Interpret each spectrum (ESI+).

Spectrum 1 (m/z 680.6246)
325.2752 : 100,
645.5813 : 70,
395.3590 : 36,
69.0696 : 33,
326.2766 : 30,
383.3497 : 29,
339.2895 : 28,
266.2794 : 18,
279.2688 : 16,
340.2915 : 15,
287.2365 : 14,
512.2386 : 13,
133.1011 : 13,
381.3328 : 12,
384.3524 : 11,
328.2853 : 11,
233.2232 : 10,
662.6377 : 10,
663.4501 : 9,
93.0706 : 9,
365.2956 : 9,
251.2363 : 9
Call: Level 3: DG 39:2 | C42H78O5 | [M+NH4]+. Elutes at 436 s.
Annotated peaks: 69.0696 C5H9+; 93.0706 C7H9+; 133.1011 C10H13+; 251.2363 C17H31O+; 279.2688 C19H35O+; 287.2365 C20H31O+; 325.2752 C20H37O3+; 328.2853 C19H38NO3+; 339.2895 C21H39O3+; 383.3497 C24H47O3+; 645.5813 C42H77O4+ (H2O + NH3 lost)

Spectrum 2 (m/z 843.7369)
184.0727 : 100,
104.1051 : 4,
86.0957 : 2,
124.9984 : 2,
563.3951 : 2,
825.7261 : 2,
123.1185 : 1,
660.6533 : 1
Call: Level 3: SM 44:1;O2 | C49H99N2O6P | [M+H]+. Elutes at 444 s.
Annotated peaks: 184.0727 C5H15NO4P+

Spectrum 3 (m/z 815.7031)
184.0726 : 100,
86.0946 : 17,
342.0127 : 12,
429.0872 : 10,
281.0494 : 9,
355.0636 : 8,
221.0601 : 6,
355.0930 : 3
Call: Level 3: SM 42:1;O2 | C47H95N2O6P | [M+H]+. Elutes at 464 s.
Annotated peaks: 184.0726 C5H15NO4P+

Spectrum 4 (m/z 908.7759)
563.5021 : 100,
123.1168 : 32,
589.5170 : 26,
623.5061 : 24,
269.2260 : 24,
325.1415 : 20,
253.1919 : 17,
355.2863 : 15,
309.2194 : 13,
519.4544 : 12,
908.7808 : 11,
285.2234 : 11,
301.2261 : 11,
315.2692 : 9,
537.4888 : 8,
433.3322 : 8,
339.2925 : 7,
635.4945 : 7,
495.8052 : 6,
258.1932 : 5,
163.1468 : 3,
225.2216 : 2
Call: C58H102NO6+; most likely C58H98O6 as [M+NH4]+. No structure assigned. Likely class: Glycerolipids. Confidence 1.00. Elutes at 469 s.
Annotated peaks: 123.1168 C9H15+; 269.2260 C20H29+; 309.2194 C22H29O+; 315.2692 C22H35O+; 325.1415 C20H21O4+; 433.3322 C27H45O4+; 519.4544 C37H59O+; 537.4888 C34H65O4+; 563.5021 C36H67O4+; 589.5170 C38H69O4+; 623.5061 C41H67O4+

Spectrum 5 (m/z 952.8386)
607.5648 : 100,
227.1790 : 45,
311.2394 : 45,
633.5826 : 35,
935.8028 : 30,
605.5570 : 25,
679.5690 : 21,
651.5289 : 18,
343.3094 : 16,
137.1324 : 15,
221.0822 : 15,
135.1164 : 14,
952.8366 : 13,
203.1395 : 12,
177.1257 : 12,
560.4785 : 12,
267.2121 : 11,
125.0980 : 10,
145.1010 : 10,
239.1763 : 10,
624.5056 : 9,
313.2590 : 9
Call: triacylglycerol; TG 58:6; C61H106O6; [M+NH4]+. Sum composition; the individual chains are not resolved. Elutes at 483 s.
Annotated peaks: 135.1164 C10H15+; 137.1324 C10H17+; 145.1010 C11H13+; 221.0822 C15H11NO+•; 227.1790 C17H23+; 267.2121 C20H27+; 560.4785 C36H64O4+•; 607.5648 C39H75O4+; 633.5826 C41H77O4+; 679.5690 C45H75O4+; 935.8028 C61H107O6+ (NH3 lost); 952.8366 precursor

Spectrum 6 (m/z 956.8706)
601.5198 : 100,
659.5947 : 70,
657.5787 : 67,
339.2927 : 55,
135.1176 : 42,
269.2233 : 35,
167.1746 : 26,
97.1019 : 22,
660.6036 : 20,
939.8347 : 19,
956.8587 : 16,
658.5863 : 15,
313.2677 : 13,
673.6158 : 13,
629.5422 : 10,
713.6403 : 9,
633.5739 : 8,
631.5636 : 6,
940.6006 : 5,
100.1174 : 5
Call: The ion is C61H114NO6+. Likely class: Glycerolipids. Confidence 1.00. Elutes at 492 s.
Annotated peaks: 97.1019 C7H13+; 135.1176 C10H15+; 339.2927 C24H37N+•; 601.5198 C39H69O4+; 631.5636 C41H75O4+; 657.5787 C43H77O4+; 658.5863 C43H78O4+•; 659.5947 C43H79O4+; 660.6036 C43H80O4+•; 673.6158 C44H81O4+; 713.6403 C47H85O4+; 939.8347 C61H111O6+ (NH3 lost); 956.8587 precursor

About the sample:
Acquired on: 6560 Q-TOF LC/MS
Study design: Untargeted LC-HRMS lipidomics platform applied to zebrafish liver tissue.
Preparation in this study: Lipid extraction of zebrafish liver; LC-MS/MS on an Agilent 6560 ion mobility Q-TOF, MS2 acquisition of pooled QC samples.
Run type: pooled QC
Data set: Lipidomics of zebrafish liver tissues
